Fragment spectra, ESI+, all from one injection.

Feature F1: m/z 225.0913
43.0181[9%] C2H3O+
43.0535[3%]
55.0546[28%] C4H7+
55.9341[8%]
67.0566[4%]
69.0704[4%]
71.0472[5%]
71.0843[4%]
73.0386[5%]
77.0384[29%] C6H5+
81.0686[14%]
83.0854[4%]
93.0697[15%] C7H9+
97.1006[7%]
105.0330[100%] C7H5O+
109.1008[19%]
119.0499[4%]
123.1163[7%]
147.0437[4%] C9H7O2+
147.1160[4%]
155.0823[5%]
165.0697[40%] C13H9+
165.1012[17%]
181.0659[15%]
181.1004[7%] C14H13+
183.1165[3%]
194.0762[7%]
196.0762[4%]
197.0953[77%] C14H13O+
197.1316[9%]
207.1757[6%]
Assignment: Ion formula C15H13O2+; adduct and structure open.

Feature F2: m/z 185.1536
41.0385[5%] C3H5+
43.0177[15%] C2H3O+
43.0552[23%]
51.0222[10%] C4H3+
55.0547[100%] C4H7+
57.0699[27%] C4H9+
59.0495[17%] C3H7O+
67.0534[9%] C5H7+
69.0334[11%] C4H5O+
69.0697[99%] C5H9+
69.9492[4%]
70.0288[4%]
71.9415[10%]
73.0647[12%] C4H9O+
81.0713[11%]
83.0855[30%] C6H11+
89.0616[6%]
91.0536[21%] C7H7+
93.0699[23%] C7H9+
98.9735[8%]
107.0327[6%]
107.0860[18%] C8H11+
109.1030[6%]
111.0815[5%]
115.0559[9%]
123.1150[7%]
124.0631[11%]
128.0596[6%]
136.9796[6%]
149.1340[6%]
152.0606[5%]
153.0696[9%]
154.0753[8%]
157.0993[10%]
167.0546[4%]
170.0705[24%]
Assignment: Ion formula C11H21O2+; adduct and structure open.
Candidates, with the chance of each: delta-Undecalactone, CCCCCCC1CCCC(=O)O1 as [M+H]+: 0.10 | CCCCCCC1(C)CCC(=O)O1 as [M+H]+: 0.07 | 3S-hydroxy-undecanoic acid, CCCCCCCCC(O)CC(=O)O as [M+H-H2O]+: 0.04 | 11-hydroxyundecanoic acid, O=C(O)CCCCCCCCCCO as [M+H-H2O]+: 0.04 | none of these: 0.75

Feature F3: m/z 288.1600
70.9420[3%]
84.0823[6%]
86.0967[40%] C5H12N+
98.0961[4%] C6H12N+
105.0690[4%]
112.0747[7%] C6H10NO+
135.0436[100%] C8H7O2+
138.0907[22%] C8H12NO+
153.1144[5%]
161.0600[9%] C10H9O2+
165.8707[3%]
175.0740[3%]
288.1592[91%] precursor
Assignment: [M+H]+ of C17H21NO3. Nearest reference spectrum Piperanine, O=C(C=CCCc1ccc2c(c1)OCO2)N1CCCCC1; the fit is partial, so an isomer is as likely.

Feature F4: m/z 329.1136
98.9839[6%]
134.0592[4%]
160.0390[12%] C9H6NO2+
267.1121[13%] C16H15N2O2+
275.1997[4%]
278.0683[10%]
293.0919[100%] C17H13N2O3+
293.2116[4%]
294.0953[5%]
311.1018[23%] C17H15N2O4+
Assignment: C17H17N2O5+; most likely C17H16N2O5 as [M+H]+. No structure assigned.

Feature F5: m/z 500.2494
109.1007[4%] C8H13+
127.1105[4%]
139.1133[4%]
141.0172[20%] C6H5O4+
141.0537[3%]
151.0749[55%] C9H11O2+
152.0786[4%]
163.0748[26%] C10H11O2+
169.1218[5%] C10H17O2+
175.0744[13%] C11H11O2+
191.1070[23%] C12H15O2+
247.0956[5%] C14H15O4+
273.0794[4%]
289.1790[100%] C18H25O3+
290.1841[9%]
291.0855[11%]
307.1897[16%] C18H27O4+
324.1544[3%]
372.1823[3%]
Assignment: C24H38NO10+; most likely C24H34O10 as [M+NH4]+. No structure assigned.

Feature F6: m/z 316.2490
60.0810[14%] C3H10N+
85.0284[100%] C4H5O2+
144.1010[6%] C7H14NO2+
155.1429[3%]
227.1171[7%]
228.1210[35%]
254.1375[4%]
255.1115[6%]
256.1162[16%]
257.1213[4%]
257.1743[7%] C14H25O4+
270.1319[17%]
288.1398[11%]
316.2476[15%] precursor
Assignment: CAR 10:0, C17H33NO4, [M+H]+; acylcarnitine by its class-specific fragments.

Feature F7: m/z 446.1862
100.1122[30%] C6H14N+
103.0539[10%] C8H7+
120.0554[9%] C6H6N3+
121.0397[4%] C6H5N2O+
166.0316[3%]
167.0157[27%] C8H7O2S+
240.1097[3%]
256.1068[5%]
286.0645[37%] C14H12N3O2S+
304.0743[48%] C14H14N3O3S+
305.0760[3%]
321.1009[100%] C14H17N4O3S+
322.1040[8%]
347.0810[26%] C15H15N4O4S+
Assignment: C21H28N5O4S+; most likely C21H27N5O4S as [M+H]+. No structure assigned. Class: Benzene and substituted derivatives.

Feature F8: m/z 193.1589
41.0383[10%] C3H5+
43.0177[17%] C2H3O+
55.0540[26%] C4H7+
57.0327[20%] C3H5O+
57.0696[30%] C4H9+
67.0545[100%] C5H7+
77.0374[8%]
79.0527[10%]
81.0683[51%]
83.0494[30%] C5H7O+
83.0855[24%] C6H11+
85.0645[8%] C5H9O+
86.9649[18%]
93.0702[34%] C7H9+
95.0476[16%]
95.0861[100%] C7H11+
97.0643[11%] C6H9O+
105.0690[25%] C8H9+
106.0752[13%]
107.0850[44%] C8H11+
109.1007[37%] C8H13+
119.0843[27%]
121.0975[16%]
122.0729[20%] C8H10O+•
122.9883[17%]
123.0797[23%] C8H11O+
131.0134[17%]
133.1001[34%] C10H13+
136.9862[15%]
137.0570[14%]
147.1162[17%] C11H15+
149.0566[11%]
149.1327[8%] C11H17+
157.1032[9%]
175.1502[33%]
193.1582[9%] precursor
Assignment: Ion formula C13H21O+; adduct and structure open.

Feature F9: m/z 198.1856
41.0389[7%] C3H5+
43.0181[6%]
43.0545[35%] C3H7+
44.0138[25%] CH2NO+
55.0180[9%] C3H3O+
55.0543[100%] C4H7+
56.0504[4%]
57.0340[5%]
57.0702[42%] C4H9+
67.0543[6%] C5H7+
69.0701[64%] C5H9+
71.0860[16%] C5H11+
72.0441[7%] C3H6NO+
72.0820[7%]
79.0545[11%] C6H7+
81.0696[12%] C6H9+
83.0493[3%]
83.0854[82%] C6H11+
84.0801[4%]
85.0645[4%]
86.0600[11%] C4H8NO+
86.0959[5%]
93.0702[11%] C7H9+
95.0857[22%] C7H11+
97.0645[7%] C6H9O+
97.1006[35%] C7H13+
100.0759[12%] C5H10NO+
107.0861[5%] C8H11+
109.1014[3%]
111.0802[6%] C7H11O+
111.1149[4%]
114.0908[6%] C6H12NO+
121.1012[11%] C9H13+
125.0965[8%]
156.1733[7%]
163.1488[7%]
Assignment: Putatively Azacyclotridecan-2-one (C12H23NO, [M+H]+): O=C1CCCCCCCCCCCN1 Stereochemistry is not determined. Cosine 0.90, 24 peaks.

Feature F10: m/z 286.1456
69.0696[5%] C5H9+
84.0803[4%] C5H10N+
86.0964[3%]
112.0755[8%] C6H10NO+
115.0538[6%] C9H7+
135.0438[25%] C8H7O2+
143.0482[5%] C10H7O+
171.0434[7%] C11H7O2+
173.0597[6%] C11H9O2+
201.0543[100%] C12H9O3+
286.1434[27%] precursor
Assignment: Ion formula C17H20NO3+; adduct and structure open.

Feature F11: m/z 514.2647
141.0185[9%] C6H5O4+
151.1091[3%]
165.0908[100%] C10H13O2+
166.0955[5%]
303.1951[16%] C19H27O3+
321.2059[24%] C19H29O4+
Assignment: C25H40NO10+; most likely C25H36O10 as [M+NH4]+. No structure assigned.
Candidates for C25H36O10 [M+NH4]+, with the chance of each: alpha-CMBHC glucuronide, Cc1c(C)c2c(c(C)c1OC1OC(C(=O)O)C(O)C(O)C1O)CCC(C)(CCCC(C)C(=O)O)O2: 0.16 | none of these: 0.84

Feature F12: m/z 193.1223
41.0389[18%] C3H5+
43.0543[12%] C3H7+
53.0382[8%] C4H5+
55.0536[11%] C4H7+
57.0707[26%] C4H9+
72.9368[14%]
77.0391[6%] C6H5+
79.0550[49%] C6H7+
81.0696[28%] C6H9+
93.0695[18%] C7H9+
95.0857[12%] C7H11+
97.0637[5%] C6H9O+
109.0644[100%] C7H9O+
109.0965[5%]
111.0783[5%]
113.9644[5%]
123.0810[23%] C8H11O+
128.8922[5%]
129.0697[3%]
133.1023[5%]
134.8923[5%]
135.0803[4%]
137.0953[4%]
138.0673[6%]
147.1135[6%]
151.0752[59%] C9H11O2+
165.1276[17%] C11H17O+
Assignment: Ion formula C12H17O2+; adduct and structure open.

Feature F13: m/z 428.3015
44.0496[2%] C2H6N+
60.0810[19%] C3H10N+
67.0549[2%] C5H7+
81.0697[3%] C6H9+
85.0286[23%] C4H5O2+
99.0783[2%]
107.0835[3%]
109.0992[3%]
116.0775[1%]
119.0855[2%] C9H11+
121.1005[10%] C9H13+
133.1003[4%] C10H13+
135.1162[3%] C10H15+
137.0969[2%]
139.0734[2%]
147.1142[2%]
149.1315[2%] C11H17+
198.8941[2%]
203.1776[3%]
211.1218[2%]
212.9985[2%]
213.1626[5%] C16H21+
214.9263[2%]
221.1904[3%] C15H25O+
231.1749[3%] C16H23O+
232.1655[1%]
241.1535[2%]
249.1857[26%]
267.1908[2%]
275.1734[2%]
297.1201[3%]
333.2034[6%]
334.2047[3%]
351.2139[5%]
369.0283[2%]
428.2995[100%] precursor
Assignment: CAR 16:2;O2, C23H41NO6, [M+H]+; acylcarnitine by its class-specific fragments.

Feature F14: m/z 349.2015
79.0532[11%] C6H7+
81.0699[10%] C6H9+
93.0695[11%] C7H9+
95.0473[9%]
95.0859[42%] C7H11+
107.0854[26%] C8H11+
109.1004[62%] C8H13+
119.0847[15%] C9H11+
121.1007[38%] C9H13+
135.0787[16%]
139.0754[14%] C8H11O2+
147.1160[37%] C11H15+
149.0942[11%]
151.1108[11%] C10H15O+
153.0897[52%]
165.0920[11%]
175.1128[15%]
175.1498[21%]
179.1058[15%] C11H15O2+
183.1037[8%]
193.0851[26%] C11H13O3+
193.1227[43%] C12H17O2+
194.1227[12%]
205.1207[13%]
215.1789[13%] C16H23+
229.1943[100%] C17H25+
239.1779[35%]
245.1478[8%]
257.1898[58%] C18H25O+
269.1570[8%]
275.2015[50%]
276.2051[20%]
285.1843[70%] C19H25O2+
303.1939[24%]
304.2004[9%]
313.1839[8%]
Assignment: Ion formula C20H29O5+; adduct and structure open.

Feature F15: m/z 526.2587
76.0213[5%] C2H6NS+
162.0214[4%] C5H8NO3S+
179.0487[35%]
219.1739[100%] C15H23O+
220.1777[7%]
233.0578[9%]
308.0907[77%] C10H18N3O6S+
Assignment: C25H40N3O7S+; most likely C25H39N3O7S as [M+H]+. No structure assigned.
Candidates for C25H39N3O7S [M+H]+, with the chance of each: CC(C)(C)c1cc(CSCC(NC(=O)CCC(N)C(=O)O)C(=O)NCC(=O)O)cc(C(C)(C)C)c1O: 0.30 | none of these: 0.70

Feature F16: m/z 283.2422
43.0544[11%] C3H7+
55.0548[28%] C4H7+
67.0540[26%] C5H7+
81.0696[82%] C6H9+
83.0855[28%] C6H11+
85.0281[15%]
91.0558[14%]
93.0692[42%] C7H9+
95.0848[45%] C7H11+
97.1008[42%] C7H13+
105.0697[28%] C8H9+
107.0831[16%]
109.1009[49%] C8H13+
119.0860[34%] C9H11+
121.1014[34%] C9H13+
123.1164[36%] C9H15+
131.0842[23%]
133.1008[59%] C10H13+
135.1168[22%] C10H15+
143.0848[17%] C11H11+
145.1008[21%] C11H13+
147.1165[30%] C11H15+
149.1323[17%] C11H17+
159.1165[88%] C12H15+
161.1321[49%] C12H17+
163.1124[13%]
173.1320[51%] C13H17+
175.1471[26%] C13H19+
185.1305[11%]
187.1478[82%] C14H19+
199.1491[21%]
201.1633[36%] C15H21+
213.1662[12%]
215.1778[17%]
255.2084[14%]
283.2411[100%] precursor
Assignment: Ion formula C21H31+; adduct and structure open.
Candidates for C21H34O2 [M+H-2H2O]+, with the chance of each: C=CC1CCC2C3C(O)CC4CC(O)CCC4(C)C3CCC12C: 0.15 | C=CC1CCC2C3CCC4CC(O)CCC4(C)C3CC(O)C12C: 0.09 | none of these: 0.76

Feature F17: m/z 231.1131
43.0179[19%] C2H3O+
53.0387[3%]
77.0367[4%]
84.9595[11%]
91.0542[5%] C7H7+
98.9524[3%]
112.8995[5%]
120.0796[22%]
134.0958[7%] C9H12N+
143.0706[3%]
144.0799[8%] C10H10N+
146.0844[11%] C9H10N2+•
147.0775[6%]
148.0753[18%] C9H10NO+
156.8885[3%]
160.0981[5%]
161.1072[48%] C10H13N2+
162.0903[11%] C10H12NO+
171.0798[6%] C12H11O+
172.0735[6%]
174.0771[7%]
175.1104[4%]
185.1068[10%] C12H13N2+
186.0940[4%]
188.0932[7%]
189.1026[25%] C11H13N2O+
190.0844[5%]
203.1173[100%] C12H15N2O+
204.1220[3%]
213.1005[5%]
216.0876[4%]
231.1119[50%] precursor
Assignment: C13H15N2O2+; most likely C13H14N2O2 as [M+H]+. No structure assigned.

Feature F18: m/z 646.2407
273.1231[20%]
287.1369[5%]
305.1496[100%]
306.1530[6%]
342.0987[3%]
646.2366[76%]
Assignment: No confident match or formula.

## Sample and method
Sample origin: Homo sapiens
Mass spectrometer: 6545 Q-TOF LC/MS
Study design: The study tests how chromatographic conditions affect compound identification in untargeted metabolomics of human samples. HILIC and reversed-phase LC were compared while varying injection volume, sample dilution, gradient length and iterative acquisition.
Dose: 25 uL injection
Study: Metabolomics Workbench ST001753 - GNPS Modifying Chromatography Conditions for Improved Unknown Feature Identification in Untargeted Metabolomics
Keywords: GNPS
MassIVE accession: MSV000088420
